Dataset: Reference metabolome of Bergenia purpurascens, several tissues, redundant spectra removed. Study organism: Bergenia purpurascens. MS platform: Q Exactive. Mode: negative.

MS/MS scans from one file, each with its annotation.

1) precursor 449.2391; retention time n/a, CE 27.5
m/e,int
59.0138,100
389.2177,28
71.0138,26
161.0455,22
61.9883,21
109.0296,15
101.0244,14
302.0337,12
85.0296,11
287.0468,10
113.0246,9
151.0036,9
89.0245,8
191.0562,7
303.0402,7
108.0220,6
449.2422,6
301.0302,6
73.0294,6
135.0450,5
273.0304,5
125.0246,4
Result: Composition C21H37O10-; not identified further.
Peaks: 59.0138: C2H3O2-; 71.0138: C3H3O2-; 73.0294: C3H5O2-; 85.0296: C4H5O2-; 89.0245: C3H5O3-; 101.0244: C4H5O3-; 109.0296: C6H5O2-; 113.0246: C5H5O3-; 125.0246: C6H5O3-; 135.0450: C8H7O2-; 161.0455: C6H9O5-; 191.0562: C7H11O6-; 389.2177: C19H33O8- loss of C2H4O2; 449.2422: C21H37O10- precursor

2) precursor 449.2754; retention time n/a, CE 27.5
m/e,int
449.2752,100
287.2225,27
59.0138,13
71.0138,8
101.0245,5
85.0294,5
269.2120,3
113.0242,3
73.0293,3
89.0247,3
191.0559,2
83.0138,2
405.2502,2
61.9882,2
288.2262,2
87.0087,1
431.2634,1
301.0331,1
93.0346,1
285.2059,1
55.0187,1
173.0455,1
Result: Ion C22H41O9-, likely [M-H]- of C22H42O9; structure open.
Structure candidates for C22H42O9 [M-H]-, most likely first: O=C(O)CCCCCCCCCCCCCC(O)COC1OC(CO)C(O)C(O)C1O (in silico): 5%; O=C(O)CCCCCCCCC(O)CCCCCCOC1OC(CO)C(O)C(O)C1O (in silico): 3%; O=C(O)CCCCCCC(O)CCCCCCCCOC1OC(CO)C(O)C(O)C1O (in silico): 3%; O=C(O)CCCCCCCC(O)CCCCCCCOC1OC(CO)C(O)C(O)C1O (in silico): 3%; other: 86%
Peaks: 59.0138: C2H3O2-; 71.0138: C3H3O2-; 73.0293: C3H5O2-; 83.0138: C4H3O2-; 85.0294: C4H5O2-; 87.0087: C3H3O3-; 89.0247: C3H5O3-; 93.0346: C6H5O-; 101.0245: C4H5O3-; 113.0242: C5H5O3-; 191.0559: C7H11O6-; 269.2120: C16H29O3-; 287.2225: C16H31O4-; 405.2502: C20H37O8- loss of C2H4O; 449.2752: C22H41O9- precursor

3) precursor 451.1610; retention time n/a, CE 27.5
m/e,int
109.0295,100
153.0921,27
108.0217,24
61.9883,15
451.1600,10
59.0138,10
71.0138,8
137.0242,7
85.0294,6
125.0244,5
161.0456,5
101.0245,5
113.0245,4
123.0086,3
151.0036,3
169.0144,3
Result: Composition C22H27O10-; not identified further.
Peaks: 59.0138: C2H3O2-; 71.0138: C3H3O2-; 85.0294: C4H5O2-; 101.0245: C4H5O3-; 108.0217: C6H4O2-•; 109.0295: C6H5O2-; 113.0245: C5H5O3-; 125.0244: C6H5O3-; 137.0242: C7H5O3-; 153.0921: C9H13O2-; 161.0456: C6H9O5-; 451.1600: C22H27O10- precursor

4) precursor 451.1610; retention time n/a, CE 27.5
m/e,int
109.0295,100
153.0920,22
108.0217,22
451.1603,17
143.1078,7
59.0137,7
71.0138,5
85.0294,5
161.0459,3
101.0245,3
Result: Ion C22H27O10-, likely [M-H]- of C22H28O10; structure open.
Peaks: 59.0137: C2H3O2-; 71.0138: C3H3O2-; 85.0294: C4H5O2-; 108.0217: C6H4O2-•; 109.0295: C6H5O2-; 143.1078: C8H15O2-; 153.0920: C9H13O2-; 451.1603: C22H27O10- precursor

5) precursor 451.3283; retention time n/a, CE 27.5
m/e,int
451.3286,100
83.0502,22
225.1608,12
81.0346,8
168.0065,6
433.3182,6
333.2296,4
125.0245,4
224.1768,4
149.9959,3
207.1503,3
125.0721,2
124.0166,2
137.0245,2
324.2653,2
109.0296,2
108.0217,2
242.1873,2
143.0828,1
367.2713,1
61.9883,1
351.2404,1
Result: Composition C24H43N4O4-; not identified further. Likely class: Lactams.
Peaks: 81.0346: C5H5O-; 83.0502: C5H7O-; 109.0296: C6H5O2-; 125.0245: C6H5O3-; 125.0721: C6H9N2O-; 137.0245: C7H5O3-; 143.0828: C6H11N2O2-; 207.1503: C12H19N2O-; 224.1768: C12H22N3O-; 225.1608: C12H21N2O2-; 242.1873: C12H24N3O2-; 324.2653: C18H34N3O2-; 333.2296: C18H29N4O2-; 351.2404: C18H31N4O3-; 367.2713: C19H35N4O3- loss of C5H8O; 433.3182: C24H41N4O3- loss of H2O; 451.3286: C24H43N4O4- precursor

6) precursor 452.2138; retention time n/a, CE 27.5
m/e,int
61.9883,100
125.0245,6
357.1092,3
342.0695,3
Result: Level 4: C19H34NO11-.
Peaks: 125.0245: C6H5O3-

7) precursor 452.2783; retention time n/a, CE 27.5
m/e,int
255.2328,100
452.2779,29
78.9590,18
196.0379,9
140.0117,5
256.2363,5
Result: Level 3: LPE 16:0 | C21H44NO7P | [M-H]-.
Peaks: 78.9590: O3P-; 140.0117: C2H7NO4P-; 196.0379: C5H11NO5P-; 255.2328: C16H31O2-; 452.2779: C21H43NO7P- precursor

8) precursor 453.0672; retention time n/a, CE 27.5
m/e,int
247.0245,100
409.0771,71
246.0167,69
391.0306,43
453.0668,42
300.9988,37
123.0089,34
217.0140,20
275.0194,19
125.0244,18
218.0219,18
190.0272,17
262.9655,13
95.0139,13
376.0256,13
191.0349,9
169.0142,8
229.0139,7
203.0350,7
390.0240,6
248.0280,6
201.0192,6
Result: Ion C19H17O13-, likely [M-H]- of C19H18O13; structure open.
Peaks: 95.0139: C5H3O2-; 125.0244: C6H5O3-; 169.0142: C7H5O5-; 190.0272: C10H6O4-•; 191.0349: C10H7O4-; 203.0350: C11H7O4-; 218.0219: C11H6O5-•; 247.0245: C12H7O6-; 275.0194: C13H7O7-; 391.0306: C17H11O11- loss of C2H6O2; 409.0771: C18H17O11- loss of CO2; 453.0668: C19H17O13- precursor

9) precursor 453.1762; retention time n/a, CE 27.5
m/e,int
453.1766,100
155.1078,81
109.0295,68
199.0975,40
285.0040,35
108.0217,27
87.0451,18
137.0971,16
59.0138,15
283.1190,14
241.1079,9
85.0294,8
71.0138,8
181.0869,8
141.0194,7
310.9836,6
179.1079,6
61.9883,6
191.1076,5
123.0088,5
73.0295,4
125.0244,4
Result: Ion C22H29O10-, likely [M-H]- of C22H30O10; structure open.
Peaks: 59.0138: C2H3O2-; 71.0138: C3H3O2-; 73.0295: C3H5O2-; 85.0294: C4H5O2-; 87.0451: C4H7O2-; 108.0217: C6H4O2-•; 109.0295: C6H5O2-; 125.0244: C6H5O3-; 137.0971: C9H13O-; 141.0194: C6H5O4-; 155.1078: C9H15O2-; 179.1079: C11H15O2-; 181.0869: C10H13O3-; 191.1076: C12H15O2-; 199.0975: C10H15O4-; 241.1079: C12H17O5-; 283.1190: C14H19O6-; 453.1766: C22H29O10- precursor

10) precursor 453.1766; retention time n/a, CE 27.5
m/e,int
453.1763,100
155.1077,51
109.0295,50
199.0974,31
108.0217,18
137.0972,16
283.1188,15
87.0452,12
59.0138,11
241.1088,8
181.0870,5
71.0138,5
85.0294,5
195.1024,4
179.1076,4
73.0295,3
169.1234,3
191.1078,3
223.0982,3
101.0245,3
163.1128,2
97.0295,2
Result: Ion C22H29O10-, likely [M-H]- of C22H30O10; structure open.
Peaks: 59.0138: C2H3O2-; 71.0138: C3H3O2-; 73.0295: C3H5O2-; 85.0294: C4H5O2-; 87.0452: C4H7O2-; 97.0295: C5H5O2-; 101.0245: C4H5O3-; 108.0217: C6H4O2-•; 109.0295: C6H5O2-; 137.0972: C9H13O-; 155.1077: C9H15O2-; 163.1128: C11H15O-; 169.1234: C10H17O2-; 179.1076: C11H15O2-; 181.0870: C10H13O3-; 191.1078: C12H15O2-; 195.1024: C11H15O3-; 199.0974: C10H15O4-; 223.0982: C12H15O4-; 241.1088: C12H17O5-; 283.1188: C14H19O6-; 453.1763: C22H29O10- precursor

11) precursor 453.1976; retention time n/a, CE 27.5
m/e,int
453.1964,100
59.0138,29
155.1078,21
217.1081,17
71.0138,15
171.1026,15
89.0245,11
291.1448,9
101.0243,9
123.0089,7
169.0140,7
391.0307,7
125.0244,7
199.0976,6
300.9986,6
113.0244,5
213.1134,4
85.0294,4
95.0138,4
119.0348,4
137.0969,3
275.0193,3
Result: Composition C19H33O12-; not identified further.
Peaks: 59.0138: C2H3O2-; 71.0138: C3H3O2-; 85.0294: C4H5O2-; 89.0245: C3H5O3-; 95.0138: C5H3O2-; 101.0243: C4H5O3-; 113.0244: C5H5O3-; 119.0348: C4H7O4-; 125.0244: C6H5O3-; 137.0969: C9H13O-; 155.1078: C9H15O2-; 169.0140: C7H5O5-; 171.1026: C9H15O3-; 199.0976: C10H15O4-; 213.1134: C11H17O4-; 217.1081: C10H17O5-; 291.1448: C13H23O7-; 453.1964: C19H33O12- precursor

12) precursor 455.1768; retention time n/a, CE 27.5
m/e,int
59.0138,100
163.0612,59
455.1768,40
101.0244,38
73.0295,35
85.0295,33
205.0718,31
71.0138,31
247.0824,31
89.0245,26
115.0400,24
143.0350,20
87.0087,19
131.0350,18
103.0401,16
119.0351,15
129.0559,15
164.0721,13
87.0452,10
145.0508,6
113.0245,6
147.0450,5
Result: Ion C18H31O13-, likely [M-H]- of C18H32O13; structure open. Likely class: Organooxygen compounds.
Peaks: 59.0138: C2H3O2-; 71.0138: C3H3O2-; 73.0295: C3H5O2-; 85.0295: C4H5O2-; 87.0087: C3H3O3-; 87.0452: C4H7O2-; 89.0245: C3H5O3-; 101.0244: C4H5O3-; 103.0401: C4H7O3-; 113.0245: C5H5O3-; 115.0400: C5H7O3-; 119.0351: C4H7O4-; 129.0559: C6H9O3-; 131.0350: C5H7O4-; 143.0350: C6H7O4-; 145.0508: C6H9O4-; 147.0450: C9H7O2-; 163.0612: C6H11O5-; 205.0718: C8H13O6-; 247.0824: C10H15O7-; 455.1768: C18H31O13- precursor

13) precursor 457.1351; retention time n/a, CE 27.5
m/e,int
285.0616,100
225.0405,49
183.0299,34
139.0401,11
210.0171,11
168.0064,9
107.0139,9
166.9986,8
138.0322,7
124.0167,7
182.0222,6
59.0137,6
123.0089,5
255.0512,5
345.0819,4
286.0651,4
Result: Ion C20H25O12-, likely [M-H]- of C20H26O12; structure open.
Structure candidates for C20H26O12 [M-H]-, most likely first: COc1cc(C(=O)OCC2OC(OC3CC(=O)OC(C)C3)C(O)C(O)C2O)cc(O)c1O (in silico): 18%; other: 82%
Peaks: 59.0137: C2H3O2-; 139.0401: C7H7O3-; 183.0299: C8H7O5-; 210.0171: C9H6O6-•; 225.0405: C10H9O6-; 255.0512: C11H11O7-; 285.0616: C12H13O8-; 345.0819: C14H17O10-

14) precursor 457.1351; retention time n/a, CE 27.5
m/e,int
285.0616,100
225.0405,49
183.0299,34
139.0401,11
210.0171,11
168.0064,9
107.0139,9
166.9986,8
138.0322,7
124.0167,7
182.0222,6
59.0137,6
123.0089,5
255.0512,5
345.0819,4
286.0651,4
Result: Ion C20H25O12-, likely [M-H]- of C20H26O12; structure open.
Structure candidates for C20H26O12 [M-H]-, most likely first: COc1cc(C(=O)OCC2OC(OC3CC(=O)OC(C)C3)C(O)C(O)C2O)cc(O)c1O (in silico): 18%; other: 82%
Peaks: 59.0137: C2H3O2-; 139.0401: C7H7O3-; 183.0299: C8H7O5-; 210.0171: C9H6O6-•; 225.0405: C10H9O6-; 255.0512: C11H11O7-; 285.0616: C12H13O8-; 345.0819: C14H17O10-

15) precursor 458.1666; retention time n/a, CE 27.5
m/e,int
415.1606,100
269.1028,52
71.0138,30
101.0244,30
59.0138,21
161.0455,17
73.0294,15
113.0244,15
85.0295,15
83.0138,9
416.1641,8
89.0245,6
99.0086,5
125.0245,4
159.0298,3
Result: Ion formula probably C20H28NO11-.
Peaks: 59.0138: C2H3O2-; 71.0138: C3H3O2-; 73.0294: C3H5O2-; 83.0138: C4H3O2-; 85.0295: C4H5O2-; 89.0245: C3H5O3-; 99.0086: C4H3O3-; 101.0244: C4H5O3-; 113.0244: C5H5O3-; 161.0455: C6H9O5-; 269.1028: C13H17O6-; 415.1606: C19H27O10- loss of HNCO

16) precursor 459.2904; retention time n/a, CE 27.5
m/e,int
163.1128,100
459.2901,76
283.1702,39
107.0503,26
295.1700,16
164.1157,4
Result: Ion C31H39O3-, likely [M-H]- of C31H40O3; structure open. Likely class: Benzene and substituted derivatives.
Structure candidates for C31H40O3 [M-H]-, most likely first: Cc1cc(Cc2cc(C)cc(C(C)(C)C)c2O)c(O)c(Cc2cc(C)cc(C(C)(C)C)c2O)c1: 48%; CCCCc1cc(C)cc(Cc2cc(C)cc(Cc3cc(C)cc(CCCC)c3O)c2O)c1O: 5%; other: 47%
Peaks: 107.0503: C7H7O-; 163.1128: C11H15O-; 283.1702: C19H23O2-; 295.1700: C20H23O2-; 459.2901: C31H39O3- precursor

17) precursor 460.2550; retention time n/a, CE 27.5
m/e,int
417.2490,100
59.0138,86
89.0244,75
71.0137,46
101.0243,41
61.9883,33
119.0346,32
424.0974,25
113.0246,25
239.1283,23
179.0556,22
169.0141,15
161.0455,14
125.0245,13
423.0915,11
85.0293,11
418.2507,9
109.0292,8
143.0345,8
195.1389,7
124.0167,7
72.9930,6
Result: Composition C22H38NO9-; not identified further.
Peaks: 59.0138: C2H3O2-; 71.0137: C3H3O2-; 72.9930: C2HO3-; 85.0293: C4H5O2-; 89.0244: C3H5O3-; 101.0243: C4H5O3-; 109.0292: C6H5O2-; 113.0246: C5H5O3-; 119.0346: C4H7O4-; 125.0245: C6H5O3-; 143.0345: C6H7O4-; 161.0455: C6H9O5-; 169.0141: C7H5O5-; 179.0556: C6H11O6-; 195.1389: C12H19O2-; 239.1283: C13H19O4-; 417.2490: C21H37O8- loss of HNCO

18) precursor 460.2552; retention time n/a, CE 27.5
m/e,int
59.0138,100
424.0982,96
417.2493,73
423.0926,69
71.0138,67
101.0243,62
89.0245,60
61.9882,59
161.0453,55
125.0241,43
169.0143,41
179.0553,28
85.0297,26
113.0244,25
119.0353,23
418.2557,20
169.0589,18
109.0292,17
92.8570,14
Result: Composition C22H38NO9-; not identified further.
Peaks: 59.0138: C2H3O2-; 71.0138: C3H3O2-; 85.0297: C4H5O2-; 89.0245: C3H5O3-; 101.0243: C4H5O3-; 109.0292: C6H5O2-; 113.0244: C5H5O3-; 119.0353: C4H7O4-; 125.0241: C6H5O3-; 161.0453: C6H9O5-; 169.0143: C7H5O5-; 179.0553: C6H11O6-; 417.2493: C21H37O8- loss of HNCO

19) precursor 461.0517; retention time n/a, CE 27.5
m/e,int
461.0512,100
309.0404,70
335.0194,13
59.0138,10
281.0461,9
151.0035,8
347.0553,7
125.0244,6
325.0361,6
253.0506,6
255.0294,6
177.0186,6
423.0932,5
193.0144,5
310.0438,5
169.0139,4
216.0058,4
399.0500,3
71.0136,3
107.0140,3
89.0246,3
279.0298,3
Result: Ion C24H13O10-, likely [M-H]- of C24H14O10; structure open.
Peaks: 177.0186: C9H5O4-; 193.0144: C9H5O5-; 281.0461: C16H9O5-; 309.0404: C17H9O6-; 325.0361: C17H9O7-; 347.0553: C20H11O6-; 461.0512: C24H13O10- precursor

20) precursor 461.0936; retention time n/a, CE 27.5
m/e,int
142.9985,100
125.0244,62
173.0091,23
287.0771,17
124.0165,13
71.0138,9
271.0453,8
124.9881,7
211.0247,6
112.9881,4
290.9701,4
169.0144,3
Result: Ion C18H21O14-, likely [M-H]- of C18H22O14; structure open.
Peaks: 71.0138: C3H3O2-; 112.9881: C4HO4-; 124.0165: C6H4O3-•; 125.0244: C6H5O3-; 142.9985: C5H3O5-; 173.0091: C6H5O6-; 211.0247: C9H7O6-; 271.0453: C11H11O8-; 287.0771: C12H15O8-

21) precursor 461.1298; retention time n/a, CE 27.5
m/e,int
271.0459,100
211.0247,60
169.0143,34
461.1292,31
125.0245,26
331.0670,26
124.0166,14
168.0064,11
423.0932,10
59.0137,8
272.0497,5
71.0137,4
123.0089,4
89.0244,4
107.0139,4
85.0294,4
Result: Ion C19H25O13-, likely [M-H]- of C19H26O13; structure open.
Peaks: 59.0137: C2H3O2-; 71.0137: C3H3O2-; 89.0244: C3H5O3-; 124.0166: C6H4O3-•; 125.0245: C6H5O3-; 168.0064: C7H4O5-•; 169.0143: C7H5O5-; 211.0247: C9H7O6-; 271.0459: C11H11O8-; 331.0670: C13H15O10-; 461.1292: C19H25O13- precursor

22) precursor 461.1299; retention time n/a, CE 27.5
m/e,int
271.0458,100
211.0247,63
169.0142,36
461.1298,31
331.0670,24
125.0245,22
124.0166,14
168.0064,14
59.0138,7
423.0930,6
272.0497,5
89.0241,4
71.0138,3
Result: Composition C19H25O13-; not identified further.
Peaks: 59.0138: C2H3O2-; 124.0166: C6H4O3-•; 125.0245: C6H5O3-; 168.0064: C7H4O5-•; 169.0142: C7H5O5-; 211.0247: C9H7O6-; 271.0458: C11H11O8-; 331.0670: C13H15O10-; 461.1298: C19H25O13- precursor

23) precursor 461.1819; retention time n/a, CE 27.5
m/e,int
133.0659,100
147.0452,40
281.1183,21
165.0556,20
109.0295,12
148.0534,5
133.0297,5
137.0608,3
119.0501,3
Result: Ion formula probably C24H29O9-.
Peaks: 109.0295: C6H5O2-; 133.0297: C8H5O2-; 133.0659: C9H9O-; 147.0452: C9H7O2-; 165.0556: C9H9O3-; 281.1183: C18H17O3-

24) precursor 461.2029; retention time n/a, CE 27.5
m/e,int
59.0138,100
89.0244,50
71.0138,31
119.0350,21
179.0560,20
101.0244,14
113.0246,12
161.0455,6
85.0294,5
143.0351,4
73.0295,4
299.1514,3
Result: Composition C21H33O11-; not identified further.
Peaks: 59.0138: C2H3O2-; 71.0138: C3H3O2-; 73.0295: C3H5O2-; 85.0294: C4H5O2-; 89.0244: C3H5O3-; 101.0244: C4H5O3-; 113.0246: C5H5O3-; 119.0350: C4H7O4-; 143.0351: C6H7O4-; 161.0455: C6H9O5-; 179.0560: C6H11O6-

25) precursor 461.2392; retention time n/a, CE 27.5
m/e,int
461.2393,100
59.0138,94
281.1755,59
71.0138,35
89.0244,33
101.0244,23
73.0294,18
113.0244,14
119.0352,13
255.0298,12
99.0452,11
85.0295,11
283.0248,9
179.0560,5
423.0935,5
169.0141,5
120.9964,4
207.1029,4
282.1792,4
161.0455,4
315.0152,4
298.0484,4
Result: Ion C22H37O10-, likely [M-H]- of C22H38O10; structure open.
Peaks: 59.0138: C2H3O2-; 71.0138: C3H3O2-; 73.0294: C3H5O2-; 85.0295: C4H5O2-; 89.0244: C3H5O3-; 99.0452: C5H7O2-; 101.0244: C4H5O3-; 113.0244: C5H5O3-; 119.0352: C4H7O4-; 161.0455: C6H9O5-; 169.0141: C7H5O5-; 179.0560: C6H11O6-; 207.1029: C12H15O3-; 281.1755: C16H25O4-; 461.2393: C22H37O10- precursor
